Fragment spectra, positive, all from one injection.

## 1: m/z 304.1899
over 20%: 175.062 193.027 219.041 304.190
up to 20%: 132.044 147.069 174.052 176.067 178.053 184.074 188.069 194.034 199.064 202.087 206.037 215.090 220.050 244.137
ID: Ion formula C18H26NO3+; adduct and structure open. (p = 0.99). Retention time: 413 s.
Peak formulas, by exact mass: 132.044 C8H6NO+ | 175.062 C10H9NO2+• | 304.190 C18H26NO3+ (precursor)

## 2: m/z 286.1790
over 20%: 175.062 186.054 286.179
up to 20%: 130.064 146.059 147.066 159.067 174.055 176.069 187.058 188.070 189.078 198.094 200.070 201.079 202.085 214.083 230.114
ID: Likely formula C18H23NO2 ([M+H]+, ion C18H24NO2+). (p = 0.96). Retention time: 414 s.
Candidates for C18H23NO2 [M+H]+, with the chance of each: 1-hydroxy-2-(non-1-en-1-yl)quinolin-4-one, CCCCCCCC=Cc1cc(=O)c2ccccc2n1O 30% | CCCCCCCC=Cc1[nH]c2ccccc2c(=O)c1O (in silico) 12% | other 58%
Peak formulas, by exact mass: 146.059 C9H8NO+ | 174.055 C10H8NO2+ | 175.062 C10H9NO2+• | 186.054 C11H8NO2+ | 188.070 C11H10NO2+ (loss of C7H14) | 189.078 C11H11NO2+• | 200.070 C12H10NO2+ (loss of C6H14) | 202.085 C12H12NO2+ (loss of C6H12) | 286.179 C18H24NO2+ (precursor)

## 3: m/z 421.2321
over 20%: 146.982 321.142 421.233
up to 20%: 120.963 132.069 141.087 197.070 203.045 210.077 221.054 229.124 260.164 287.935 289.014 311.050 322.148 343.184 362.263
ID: Likely formula C18H39O7P ([M+Na]+, ion C18H39NaO7P+). Class: Organic phosphoric acids and derivatives. (p = 0.96). Retention time: 418 s.
Candidates for C18H39O7P [M+Na]+, with the chance of each: Tri(butoxyethyl)phosphate, CCCCOCCOP(=O)(OCCOCCCC)OCCOCCCC 17% | other 83%
Peak formulas, by exact mass: 141.087 C6H14NaO2+ | 146.982 C2H5NaO4P+ | 203.045 C6H13NaO4P+ | 221.054 C6H15NaO5P+ | 321.142 C12H27NaO6P+ | 421.233 C18H39NaO7P+ (precursor)

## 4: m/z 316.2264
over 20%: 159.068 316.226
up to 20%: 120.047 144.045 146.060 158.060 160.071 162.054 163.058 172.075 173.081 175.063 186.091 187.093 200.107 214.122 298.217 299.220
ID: Likely formula C20H29NO2 ([M+H]+, ion C20H30NO2+). (p = 1.00). Retention time: 429 s.
Candidates for C20H29NO2 [M+H]+, with the chance of each: CCCCCCCCCCCc1cc(O)c2ccccc2[n+]1[O-] (in silico) 13% | other 87%
Peak formulas, by exact mass: 144.045 C9H6NO+ | 158.060 C10H8NO+ | 159.068 C10H9NO+• | 162.054 C9H8NO2+ | 172.075 C11H10NO+ | 186.091 C12H12NO+ | 214.122 C14H16NO+ | 298.217 C20H28NO+ (loss of H2O) | 316.226 C20H30NO2+ (precursor)

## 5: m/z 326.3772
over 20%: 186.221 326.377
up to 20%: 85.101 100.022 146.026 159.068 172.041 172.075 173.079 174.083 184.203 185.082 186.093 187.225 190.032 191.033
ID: Didecyl-dimethylammonium, CCCCCCCCCC[N+](C)(C)CCCCCCCCCC or a close isomer (C22H48N, [M]+). (p = 0.95). Retention time: 443 s.
Candidates for C22H48N [M]+, with the chance of each: Didecyl-dimethylammonium, CCCCCCCCCC[N+](C)(C)CCCCCCCCCC 95% | other 5%
Peak formulas, by exact mass: 186.221 C12H28N+ | 326.377 C22H48N+ (precursor)

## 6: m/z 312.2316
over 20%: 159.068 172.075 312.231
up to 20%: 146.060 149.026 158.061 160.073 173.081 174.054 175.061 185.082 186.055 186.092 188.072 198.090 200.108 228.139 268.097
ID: Likely formula C21H29NO ([M+H]+, ion C21H30NO+). (p = 0.94). Retention time: 426 s.
Candidates for C21H29NO [M+H]+, with the chance of each: 2-(3'-(2'-hexylcyclopropyl)propyl)-4-hydroxyquinoline, CCCCCCC1CC1CCCc1cc(=O)c2ccccc2[nH]1 8% | CCCCCCCCCC=CCc1cc(=O)c2ccccc2[nH]1 (in silico) 7% | other 85%
Peak formulas, by exact mass: 146.060 C9H8NO+ | 159.068 C10H9NO+• | 172.075 C11H10NO+ | 186.092 C12H12NO+ | 198.090 C13H12NO+ | 228.139 C15H18NO+ (loss of C6H12) | 312.231 C21H30NO+ (precursor)

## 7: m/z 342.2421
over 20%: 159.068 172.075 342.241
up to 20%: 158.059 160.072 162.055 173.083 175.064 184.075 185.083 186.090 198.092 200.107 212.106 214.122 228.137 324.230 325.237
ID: Likely formula C22H31NO2 ([M+H]+, ion C22H32NO2+). (p = 0.96). Retention time: 442 s.
Peak formulas, by exact mass: 159.068 C10H9NO+• | 162.055 C9H8NO2+ | 172.075 C11H10NO+ | 184.075 C12H10NO+ | 185.083 C12H11NO+• | 186.090 C12H12NO+ | 198.092 C13H12NO+ | 200.107 C13H14NO+ | 212.106 C14H14NO+ | 214.122 C14H16NO+ | 228.137 C15H18NO+ | 342.241 C22H32NO2+ (precursor)

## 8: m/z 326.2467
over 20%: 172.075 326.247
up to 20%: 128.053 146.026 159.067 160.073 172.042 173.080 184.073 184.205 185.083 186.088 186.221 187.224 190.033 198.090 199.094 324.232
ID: Likely formula C22H31NO ([M+H]+, ion C22H32NO+). (p = 0.94). Retention time: 445 s.
Candidates for C22H31NO [M+H]+, with the chance of each: 2-[(E)-tridec-4-enyl]-1H-quinolin-4-one, CCCCCCCCC=CCCCc1cc(=O)c2ccccc2[nH]1 30% | other 70%
Peak formulas, by exact mass: 159.067 C10H9NO+• | 172.075 C11H10NO+ | 184.205 C12H26N+ | 198.090 C13H12NO+ | 326.247 C22H32NO+ (precursor)

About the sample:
Source: Pseudomonas aeruginosa
Acquired on: impact
Porcine gastric mucin % w/v: 0.5
Time: 72 h
Medium: SCFM3 artificial sputum medium
Setting: static 24-well plate, 37 C
Strain: PAO1
Dataset: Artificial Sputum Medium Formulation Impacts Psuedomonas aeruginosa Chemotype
